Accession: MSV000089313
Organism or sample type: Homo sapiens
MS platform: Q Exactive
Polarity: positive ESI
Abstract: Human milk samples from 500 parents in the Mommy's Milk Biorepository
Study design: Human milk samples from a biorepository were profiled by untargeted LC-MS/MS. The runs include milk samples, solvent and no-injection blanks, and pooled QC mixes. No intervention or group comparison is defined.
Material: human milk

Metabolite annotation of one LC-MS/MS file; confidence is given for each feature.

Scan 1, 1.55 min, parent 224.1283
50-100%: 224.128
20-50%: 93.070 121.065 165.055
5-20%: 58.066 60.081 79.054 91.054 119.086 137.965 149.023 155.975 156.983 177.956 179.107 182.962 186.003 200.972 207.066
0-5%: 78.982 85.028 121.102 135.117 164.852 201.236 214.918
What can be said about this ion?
Composition C12H18NO3+; not identified further. Estimated probability 1.00.
Fragment ions: 58.066 C3H8N+ (loss of C9H10O3); 60.081 C3H10N+ (loss of C9H8O3); 79.054 C6H7+ (loss of C6H11NO3); 85.028 C4H5O2+ (loss of C8H13NO); 91.054 C7H7+ (loss of C5H11NO3); 93.070 C7H9+ (loss of C5H9NO3); 119.086 C9H11+ (loss of C3H7NO3); 121.065 C8H9O+ (loss of C4H9NO2); 121.102 C9H13+ (loss of C3H5NO3); 135.117 C10H15+ (loss of C2H3NO3); 165.055 C9H9O3+ (loss of C3H9N); 179.107 C11H15O2+ (loss of CH3NO); 224.128 C12H18NO3+ (precursor)

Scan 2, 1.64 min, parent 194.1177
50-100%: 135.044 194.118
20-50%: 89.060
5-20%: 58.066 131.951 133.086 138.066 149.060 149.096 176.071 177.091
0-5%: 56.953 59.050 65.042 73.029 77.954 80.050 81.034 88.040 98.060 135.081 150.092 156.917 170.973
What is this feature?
Composition C11H16NO2+; not identified further. Estimated probability 0.99.
Ranked candidates: (3-carboxyphenyl)methyl-trimethylazanium, C[N+](C)(C)Cc1cccc(C(=O)O)c1 as [M]+: 22%; (4-carboxyphenyl)methyl-trimethylazanium, C[N+](C)(C)Cc1ccc(C(=O)O)cc1 as [M]+: 17%; 1,3-Benzodioxolylbutanamine, CCC(N)Cc1ccc2c(c1)OCO2 as [M+H]+: 11%; C[N+](C)(C)CC(=O)c1ccc(O)cc1 as [M]+ (in silico): 3%; other: 47%
Fragment ions: 58.066 C3H8N+ (loss of C8H8O2); 59.050 C3H7O+ (loss of C8H9NO); 73.029 C3H5O2+ (loss of C8H11N); 80.050 C5H6N+ (loss of C6H10O2); 81.034 C5H5O+ (loss of C6H11NO); 88.040 C3H6NO2+ (loss of C8H10); 98.060 C5H8NO+ (loss of C6H8O); 135.044 C8H7O2+ (loss of C3H9N); 135.081 C9H11O+ (loss of C2H5NO); 149.060 C9H9O2+ (loss of C2H7N); 149.096 C10H13O+ (loss of CH3NO); 150.092 C9H12NO+ (loss of C2H4O); 177.091 C11H13O2+ (loss of NH3); 194.118 C11H16NO2+ (precursor)

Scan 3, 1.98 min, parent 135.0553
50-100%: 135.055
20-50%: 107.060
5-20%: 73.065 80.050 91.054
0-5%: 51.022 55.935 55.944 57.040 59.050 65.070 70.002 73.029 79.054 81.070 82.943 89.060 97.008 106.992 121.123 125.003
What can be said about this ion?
Composition C7H7N2O+; not identified further. Estimated probability 0.94.
Fragment ions: 79.054 C6H7+ (loss of CN2O); 80.050 C5H6N+ (loss of C2HNO); 107.060 C6H7N2+ (loss of CO); 135.055 C7H7N2O+ (precursor)

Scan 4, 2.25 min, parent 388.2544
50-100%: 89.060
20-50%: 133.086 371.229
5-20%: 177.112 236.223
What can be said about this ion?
[M+NH4]+ of C16H34O9: Octaethylene glycol, OCCOCCOCCOCCOCCOCCOCCOCCO, or an isomer much like it. Likely class: Organooxygen compounds. Estimated probability 0.92.
Ranked candidates for C16H34O9 [M+NH4]+: Octaethylene glycol, OCCOCCOCCOCCOCCOCCOCCOCCO: 47%; other: 53%
Fragment ions: 89.060 C4H9O2+; 133.086 C6H13O3+; 177.112 C8H17O4+; 371.229 C16H35O9+ (loss of NH3)

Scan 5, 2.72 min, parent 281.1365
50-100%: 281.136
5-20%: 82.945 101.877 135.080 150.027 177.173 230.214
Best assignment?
No annotation.

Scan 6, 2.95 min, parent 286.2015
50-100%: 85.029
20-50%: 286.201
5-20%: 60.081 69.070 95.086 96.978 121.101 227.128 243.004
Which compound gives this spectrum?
Fragments are those of a acylcarnitine. Mass fits CAR 8:1, C15H27NO4, as [M+H]+. Double-bond position and branching are not determined.
Fragment ions: 60.081 C3H10N+; 69.070 C5H9+; 85.029 C4H5O2+; 95.086 C7H11+ (loss of C8H17NO4); 121.101 C9H13+ (loss of C6H15NO4); 227.128 C12H19O4+ (loss of C3H9N); 286.201 C15H28NO4+ (precursor)

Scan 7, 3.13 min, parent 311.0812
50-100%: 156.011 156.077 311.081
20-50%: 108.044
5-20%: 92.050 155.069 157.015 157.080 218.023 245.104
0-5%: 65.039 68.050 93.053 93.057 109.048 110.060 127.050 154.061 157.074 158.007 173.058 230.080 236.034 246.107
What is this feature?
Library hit: Sulfadimethoxine; C12H14N4O4S; [M+H]+; COc1cc(NS(=O)(=O)c2ccc(N)cc2)nc(OC)n1. The spectrum does not separate it from Sulfadoxine (COc1ncnc(NS(=O)(=O)c2ccc(N)cc2)c1OC). Compound class: Benzenoids > Benzene and substituted derivatives.
Fragment ions: 65.039 C5H5+; 92.050 C6H6N+; 108.044 C6H6NO+; 110.060 C6H8NO+; 127.050 C5H7N2O2+ (loss of C7H8N2O2S); 154.061 C6H8N3O2+ (loss of C6H7NO2S); 156.011 C6H6NO2S+ (loss of C6H9N3O2); 156.077 C6H10N3O2+ (loss of C6H5NO2S); 218.023 C6H8N3O4S+ (loss of C6H7N); 245.104 C12H13N4O2+ (loss of H2O2S); 311.081 C12H15N4O4S+ (precursor)

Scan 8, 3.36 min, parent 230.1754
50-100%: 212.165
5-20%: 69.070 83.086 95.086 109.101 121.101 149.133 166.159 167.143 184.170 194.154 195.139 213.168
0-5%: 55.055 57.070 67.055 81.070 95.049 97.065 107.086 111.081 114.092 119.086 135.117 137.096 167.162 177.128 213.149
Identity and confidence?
Ion C12H24NO3+, likely [M+H]+ of C12H23NO3; structure open. Likely class: Fatty Acyls. Estimated probability 0.96.
Ranked candidates for C12H23NO3 [M+H]+: 12-amino-12-oxododecanoic acid, NC(=O)CCCCCCCCCCC(=O)O (in silico): 21%; other: 79%
Fragment ions: 67.055 C5H7+ (loss of C7H17NO3); 69.070 C5H9+ (loss of C7H15NO3); 81.070 C6H9+ (loss of C6H15NO3); 83.086 C6H11+ (loss of C6H13NO3); 95.086 C7H11+ (loss of C5H13NO3); 97.065 C6H9O+ (loss of C6H15NO2); 109.101 C8H13+ (loss of C4H11NO3); 121.101 C9H13+ (loss of C3H11NO3); 135.117 C10H15+ (loss of C2H9NO3); 137.096 C9H13O+ (loss of C3H11NO2); 149.133 C11H17+ (loss of CH7NO3); 166.159 C11H20N+ (loss of CH2O2 + H2O); 167.143 C11H19O+ (loss of CH5NO2); 177.128 C12H17O+ (loss of 2 H2O + NH3); 184.170 C11H22NO+ (loss of CH2O2); 194.154 C12H20NO+ (loss of 2 H2O); 195.139 C12H19O2+ (loss of H2O + NH3); 212.165 C12H22NO2+ (loss of H2O); 213.149 C12H21O3+ (loss of NH3)

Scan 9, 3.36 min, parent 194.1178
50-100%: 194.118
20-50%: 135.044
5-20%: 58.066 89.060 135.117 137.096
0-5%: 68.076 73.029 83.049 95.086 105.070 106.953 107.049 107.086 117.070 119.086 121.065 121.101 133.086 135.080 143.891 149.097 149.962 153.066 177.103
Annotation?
Composition C11H16NO2+; not identified further. Estimated probability 0.99.
Ranked candidates: (3-carboxyphenyl)methyl-trimethylazanium, C[N+](C)(C)Cc1cccc(C(=O)O)c1 as [M]+: 22%; (4-carboxyphenyl)methyl-trimethylazanium, C[N+](C)(C)Cc1ccc(C(=O)O)cc1 as [M]+: 17%; 1,3-Benzodioxolylbutanamine, CCC(N)Cc1ccc2c(c1)OCO2 as [M+H]+: 11%; C[N+](C)(C)CC(=O)c1ccc(O)cc1 as [M]+ (in silico): 3%; other: 47%
Fragment ions: 58.066 C3H8N+ (loss of C8H8O2); 73.029 C3H5O2+ (loss of C8H11N); 83.049 C5H7O+ (loss of C6H9NO); 95.086 C7H11+ (loss of C4H5NO2); 105.070 C8H9+ (loss of C3H7NO2); 107.049 C7H7O+ (loss of C4H9NO); 107.086 C8H11+ (loss of C3H5NO2); 117.070 C9H9+ (loss of C2H7NO2); 119.086 C9H11+ (loss of C2H5NO2); 121.065 C8H9O+ (loss of C3H7NO); 121.101 C9H13+ (loss of C2H3NO2); 135.044 C8H7O2+ (loss of C3H9N); 135.080 C9H11O+ (loss of C2H5NO); 135.117 C10H15+ (loss of CHNO2); 137.096 C9H13O+ (loss of C2H3NO); 149.097 C10H13O+ (loss of CH3NO); 194.118 C11H16NO2+ (precursor)

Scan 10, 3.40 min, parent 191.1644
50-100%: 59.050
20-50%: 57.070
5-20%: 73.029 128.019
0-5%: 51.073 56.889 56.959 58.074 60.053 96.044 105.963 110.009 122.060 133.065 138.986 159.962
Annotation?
Ion C10H23O3+, likely [M+H]+ of C10H22O3; structure open. Likely class: Organooxygen compounds. Estimated probability 0.97.
Ranked candidates for C10H22O3 [M+H]+: 1-(1-butoxypropan-2-yloxy)propan-2-ol, CCCCOCC(C)OCC(C)O: 22%; 2-(2-butoxypropoxy)propan-1-ol, CCCCOC(C)COC(C)CO: 6%; 3-(3-butoxypropoxy)propan-1-ol, CCCCOCCCOCCCO (in silico): 4%; other: 68%
Fragment ions: 57.070 C4H9+ (loss of C6H14O3); 59.050 C3H7O+ (loss of C7H16O2); 73.029 C3H5O2+ (loss of C7H18O)

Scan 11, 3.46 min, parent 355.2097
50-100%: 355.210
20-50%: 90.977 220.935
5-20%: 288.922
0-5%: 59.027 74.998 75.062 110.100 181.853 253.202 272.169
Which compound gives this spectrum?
Not annotated.

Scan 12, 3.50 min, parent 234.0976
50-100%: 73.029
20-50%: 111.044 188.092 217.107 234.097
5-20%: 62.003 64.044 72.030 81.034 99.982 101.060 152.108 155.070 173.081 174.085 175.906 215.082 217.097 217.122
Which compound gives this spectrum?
Composition C9H16NO6+; not identified further. Estimated probability 0.97.
Ranked candidates for C9H15NO6 [M+H]+: 2-[bis(2-formyloxyethyl)amino]ethyl formate, O=COCCN(CCOC=O)CCOC=O: 17%; 2-[(1-carboxy-2-methylpropyl)amino]butanedioic acid, CC(C)C(NC(CC(=O)O)C(=O)O)C(=O)O: 4%; 2-[[(1S)-1-carboxyethyl]amino]hexanedioic acid, CC(NC(CCCC(=O)O)C(=O)O)C(=O)O: 3%; other: 76%
Fragment ions: 62.003 C4N+ (loss of C5H16O6); 73.029 C3H5O2+ (loss of C6H11NO4); 81.034 C5H5O+ (loss of C4H11NO5); 101.060 C5H9O2+ (loss of C4H7NO4); 111.044 C6H7O2+ (loss of C3H9NO4); 155.070 C8H11O3+ (loss of CH5NO3); 173.081 C8H13O4+ (loss of CH3NO2); 188.092 C8H14NO4+ (loss of CH2O2); 234.097 C9H16NO6+ (precursor)

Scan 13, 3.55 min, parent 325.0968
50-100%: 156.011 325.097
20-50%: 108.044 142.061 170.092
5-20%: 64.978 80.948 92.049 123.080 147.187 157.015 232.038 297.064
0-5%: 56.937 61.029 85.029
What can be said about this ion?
Ion C13H17N4O4S+, likely [M+H]+ of C13H16N4O4S; structure open. Likely class: Benzene and substituted derivatives. Estimated probability 0.98.
Ranked candidates for C13H16N4O4S [M+H]+: CCOc1nc(NS(=O)(=O)c2ccc(N)cc2)cc(OC)n1 (in silico): 9%; CCOc1cc(NS(=O)(=O)c2ccc(N)cc2)nc(OC)n1 (in silico): 5%; CCOc1cc(OC)nc(NS(=O)(=O)c2ccc(N)cc2)n1 (in silico): 3%; other: 83%
Fragment ions: 61.029 C2H5O2+; 85.029 C4H5O2+; 92.049 C6H6N+; 108.044 C6H6NO+; 123.080 C8H11O+; 142.061 C5H8N3O2+ (loss of C8H9NO2S); 156.011 C6H6NO2S+ (loss of C7H11N3O2); 170.092 C7H12N3O2+ (loss of C6H5NO2S); 232.038 C7H10N3O4S+ (loss of C6H7N); 325.097 C13H17N4O4S+ (precursor)

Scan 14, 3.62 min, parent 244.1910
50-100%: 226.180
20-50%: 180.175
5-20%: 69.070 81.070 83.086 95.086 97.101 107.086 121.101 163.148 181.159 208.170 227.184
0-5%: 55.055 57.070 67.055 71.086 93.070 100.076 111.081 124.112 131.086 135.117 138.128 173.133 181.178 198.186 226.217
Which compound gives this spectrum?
Ion C13H26NO3+, likely [M+H]+ of C13H25NO3; structure open. Likely class: Fatty Acyls. Estimated probability 0.98.
Ranked candidates for C13H25NO3 [M+H]+: 13-amino-13-oxotridecanoic acid, NC(=O)CCCCCCCCCCCC(=O)O (in silico): 21%; other: 79%
Fragment ions: 55.055 C4H7+ (loss of C9H19NO3); 57.070 C4H9+ (loss of C9H17NO3); 67.055 C5H7+ (loss of C8H19NO3); 69.070 C5H9+ (loss of C8H17NO3); 81.070 C6H9+ (loss of C7H17NO3); 83.086 C6H11+ (loss of C7H15NO3); 93.070 C7H9+ (loss of C6H17NO3); 95.086 C7H11+ (loss of C6H15NO3); 97.101 C7H13+ (loss of C6H13NO3); 107.086 C8H11+ (loss of C5H15NO3); 121.101 C9H13+ (loss of C4H13NO3); 163.148 C12H19+ (loss of CH7NO3); 173.133 C13H17+ (loss of H9NO3); 180.175 C12H22N+ (loss of CH2O2 + H2O); 181.159 C12H21O+ (loss of CH5NO2); 198.186 C12H24NO+ (loss of CH2O2); 208.170 C13H22NO+ (loss of 2 H2O); 226.180 C13H24NO2+ (loss of H2O)

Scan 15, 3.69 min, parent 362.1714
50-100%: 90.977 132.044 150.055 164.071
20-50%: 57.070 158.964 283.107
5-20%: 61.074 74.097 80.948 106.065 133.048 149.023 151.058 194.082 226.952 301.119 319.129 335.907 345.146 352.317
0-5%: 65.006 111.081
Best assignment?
Ion C18H24N3O5+, likely [M+NH4]+ of C18H20N2O5; structure open. Likely class: Benzene and substituted derivatives. Estimated probability 0.97.
Ranked candidates for C18H20N2O5 [M+NH4]+: COC(=O)Nc1ccc(Cc2ccc(NC(=O)OCCO)cc2)cc1 (in silico): 22%; other: 78%
Fragment ions: 57.070 C4H9+; 74.097 C4H12N+; 106.065 C7H8N+; 111.081 C7H11O+; 132.044 C8H6NO+; 149.023 C8H5O3+; 150.055 C8H8NO2+; 164.071 C9H10NO2+ (loss of C9H14N2O3); 194.082 C10H12NO3+ (loss of C8H12N2O2); 283.107 C16H15N2O3+ (loss of C2H9NO2); 301.119 C16H17N2O4+ (loss of C2H7NO); 319.129 C16H19N2O5+ (loss of C2H5N)

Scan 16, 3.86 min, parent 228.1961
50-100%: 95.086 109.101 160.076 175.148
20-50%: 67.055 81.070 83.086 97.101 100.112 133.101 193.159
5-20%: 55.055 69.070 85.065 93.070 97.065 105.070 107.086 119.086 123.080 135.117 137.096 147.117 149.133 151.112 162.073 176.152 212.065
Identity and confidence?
Composition C13H26NO2+; not identified further. Estimated probability 1.00.
Fragment ions: 55.055 C4H7+ (loss of C9H19NO2); 67.055 C5H7+ (loss of C8H19NO2); 69.070 C5H9+ (loss of C8H17NO2); 81.070 C6H9+ (loss of C7H17NO2); 83.086 C6H11+ (loss of C7H15NO2); 85.065 C5H9O+ (loss of C8H17NO); 93.070 C7H9+ (loss of C6H17NO2); 95.086 C7H11+ (loss of C6H15NO2); 97.065 C6H9O+ (loss of C7H17NO); 97.101 C7H13+ (loss of C6H13NO2); 105.070 C8H9+ (loss of C5H17NO2); 107.086 C8H11+ (loss of C5H15NO2); 109.101 C8H13+ (loss of C5H13NO2); 119.086 C9H11+ (loss of C4H15NO2); 123.080 C8H11O+ (loss of C5H15NO); 133.101 C10H13+ (loss of C3H13NO2); 135.117 C10H15+ (loss of C3H11NO2); 147.117 C11H15+ (loss of C2H11NO2); 149.133 C11H17+ (loss of C2H9NO2); 151.112 C10H15O+ (loss of C3H11NO); 175.148 C13H19+ (loss of 2 H2O + NH3); 193.159 C13H21O+ (loss of H2O + NH3)

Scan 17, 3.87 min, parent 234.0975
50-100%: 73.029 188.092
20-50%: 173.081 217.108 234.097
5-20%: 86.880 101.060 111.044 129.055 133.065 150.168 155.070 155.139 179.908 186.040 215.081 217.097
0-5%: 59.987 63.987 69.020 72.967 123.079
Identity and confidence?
Composition C9H16NO6+; not identified further. Estimated probability 0.97.
Ranked candidates for C9H15NO6 [M+H]+: 2-[bis(2-formyloxyethyl)amino]ethyl formate, O=COCCN(CCOC=O)CCOC=O: 17%; 2-[(1-carboxy-2-methylpropyl)amino]butanedioic acid, CC(C)C(NC(CC(=O)O)C(=O)O)C(=O)O: 4%; 2-[[(1S)-1-carboxyethyl]amino]hexanedioic acid, CC(NC(CCCC(=O)O)C(=O)O)C(=O)O: 3%; other: 76%
Fragment ions: 73.029 C3H5O2+ (loss of C6H11NO4); 101.060 C5H9O2+ (loss of C4H7NO4); 111.044 C6H7O2+ (loss of C3H9NO4); 129.055 C6H9O3+ (loss of C3H7NO3); 155.070 C8H11O3+ (loss of CH5NO3); 173.081 C8H13O4+ (loss of CH3NO2); 186.040 C7H8NO5+ (loss of C2H8O); 188.092 C8H14NO4+ (loss of CH2O2); 234.097 C9H16NO6+ (precursor)

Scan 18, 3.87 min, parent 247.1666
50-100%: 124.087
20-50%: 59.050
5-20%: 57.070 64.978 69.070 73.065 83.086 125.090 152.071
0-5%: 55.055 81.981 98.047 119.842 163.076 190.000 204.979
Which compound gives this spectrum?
Composition C12H19N6+; not identified further. Estimated probability 0.92.
Fragment ions: 57.070 C4H9+ (loss of C8H10N6); 69.070 C5H9+ (loss of C7H10N6); 83.086 C6H11+ (loss of C6H8N6); 124.087 C6H10N3+ (loss of C6H9N3)

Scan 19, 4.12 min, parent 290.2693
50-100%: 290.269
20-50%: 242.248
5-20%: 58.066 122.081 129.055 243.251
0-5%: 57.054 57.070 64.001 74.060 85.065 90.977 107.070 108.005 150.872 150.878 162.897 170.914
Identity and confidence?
Composition C16H36NO3+; not identified further. Estimated probability 0.98.
Ranked candidates for C16H36NO3 [M]+: dodecyl-hydroxy-bis(2-hydroxyethyl)azanium, CCCCCCCCCCCC[N+](O)(CCO)CCO: 30%; CCCCCCCCCCCC[N+](CO)(CO)CCO (in silico): 3%; other: 67%
Fragment ions: 57.070 C4H9+; 58.066 C3H8N+; 74.060 C3H8NO+; 85.065 C5H9O+; 107.070 C4H11O3+ (loss of C12H25N); 122.081 C4H12NO3+ (loss of C12H24); 242.248 C15H32NO+ (loss of CH4O2); 290.269 C16H36NO3+ (precursor)

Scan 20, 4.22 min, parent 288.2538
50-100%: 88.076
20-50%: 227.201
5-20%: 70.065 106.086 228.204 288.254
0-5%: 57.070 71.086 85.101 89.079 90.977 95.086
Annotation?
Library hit: Lauryl diethanolamide; C16H33NO3; [M+H]+; CCCCCCCCCCCC(=O)N(CCO)CCO. Chain isomers are possible. (Fatty Acyls).
Fragment ions: 57.070 C4H9+; 70.065 C4H8N+; 71.086 C5H11+; 85.101 C6H13+; 88.076 C4H10NO+; 95.086 C7H11+ (loss of C9H23NO3); 106.086 C4H12NO2+ (loss of C12H22O); 227.201 C14H27O2+ (loss of C2H7NO); 288.254 C16H34NO3+ (precursor)
